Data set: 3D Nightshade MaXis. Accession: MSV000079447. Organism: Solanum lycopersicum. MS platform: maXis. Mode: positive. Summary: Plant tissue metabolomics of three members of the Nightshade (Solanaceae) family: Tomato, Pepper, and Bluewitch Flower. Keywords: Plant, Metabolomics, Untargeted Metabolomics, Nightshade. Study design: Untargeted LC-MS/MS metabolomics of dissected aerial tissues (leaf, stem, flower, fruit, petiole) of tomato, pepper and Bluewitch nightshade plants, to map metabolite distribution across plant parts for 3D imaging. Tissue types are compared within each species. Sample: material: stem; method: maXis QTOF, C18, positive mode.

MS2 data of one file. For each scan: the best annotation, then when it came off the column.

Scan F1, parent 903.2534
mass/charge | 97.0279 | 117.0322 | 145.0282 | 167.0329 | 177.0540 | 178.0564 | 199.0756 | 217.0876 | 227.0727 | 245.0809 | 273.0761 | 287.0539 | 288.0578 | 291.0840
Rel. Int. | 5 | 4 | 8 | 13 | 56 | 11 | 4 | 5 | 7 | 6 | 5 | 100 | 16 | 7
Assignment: Ion formula C42H47O22+; adduct and structure open. Likely class: Flavonoids. tR 3.27 min.
Peak assignments: 97.0279: C5H5O2+ | 117.0322: C8H5O+ | 145.0282: C9H5O2+ | 167.0329: C8H7O4+ | 177.0540: C10H9O3+ | 199.0756: C13H11O2+ | 245.0809: C14H13O4+ | 273.0761: C15H13O5+ | 287.0539: C15H11O6+ | 291.0840: C15H15O6+

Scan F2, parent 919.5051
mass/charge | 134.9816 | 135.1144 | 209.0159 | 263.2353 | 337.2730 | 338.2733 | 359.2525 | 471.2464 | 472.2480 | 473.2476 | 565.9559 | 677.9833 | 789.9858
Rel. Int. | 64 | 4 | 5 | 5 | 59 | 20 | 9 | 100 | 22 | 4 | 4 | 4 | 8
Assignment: Ion formula C44H82NaO14P2+; adduct and structure open. tR 6.13 min.
Peak assignments: 134.9816: CH5NaO4P+ | 337.2730: C21H37O3+

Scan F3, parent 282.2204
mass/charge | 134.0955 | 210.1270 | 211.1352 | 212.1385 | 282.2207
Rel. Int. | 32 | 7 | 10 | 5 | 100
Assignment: Likely formula C20H27N ([M+H]+, ion C20H28N+). tR 7.61 min.
Peak assignments: 134.0955: C9H12N+ | 210.1270: C15H16N+ loss of C5H12 | 211.1352: C15H17N+• | 282.2207: C20H28N+ (precursor)
Chance of each structure for C20H27N [M+H]+: 32% N-phenyl-4-(2,4,4-trimethylpentan-2-yl)aniline, CC(C)(C)CC(C)(C)c1ccc(Nc2ccccc2)cc1 | 4% DBDPA, CC(C)(C)c1ccc(Nc2ccc(C(C)(C)C)cc2)cc1 | 64% something else

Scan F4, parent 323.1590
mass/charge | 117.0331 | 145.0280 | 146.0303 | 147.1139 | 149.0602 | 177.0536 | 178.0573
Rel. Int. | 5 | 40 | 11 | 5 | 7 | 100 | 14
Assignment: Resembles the [M+H]+ spectrum of Feruloylputrescine (COc1cc(C=CC(=O)NCCCCN)ccc1O, m/z 265.1547); the precursor differs by +C2H2O2. That gives C16H22N2O5 ([M+H]+). tR 1.61 min.
Peak assignments: 117.0331: C8H5O+ | 145.0280: C9H5O2+ | 149.0602: C9H9O2+ | 177.0536: C10H9O3+

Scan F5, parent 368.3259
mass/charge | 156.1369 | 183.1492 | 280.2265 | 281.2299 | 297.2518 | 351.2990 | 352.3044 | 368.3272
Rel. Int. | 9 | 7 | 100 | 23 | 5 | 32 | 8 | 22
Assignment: Formula C21H41N3O2 ([M+H]+), rings plus double bonds: 3. No structure assigned. tR 3.15 min.
Peak assignments: 183.1492: C10H19N2O+ | 280.2265: C17H30NO2+ loss of C4H12N2 | 297.2518: C17H33N2O2+ loss of C4H9N | 351.2990: C21H39N2O2+ loss of NH3 | 368.3272: C21H42N3O2+ (precursor)

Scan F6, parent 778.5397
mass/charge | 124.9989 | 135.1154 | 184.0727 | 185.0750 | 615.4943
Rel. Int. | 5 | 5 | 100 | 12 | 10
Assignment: Level 3: PC 36:6 | C44H76NO8P | [M+H]+. tR 7.77 min.
Peak assignments: 124.9989: C2H6O4P+ | 184.0727: C5H15NO4P+ | 615.4943: C39H67O5+
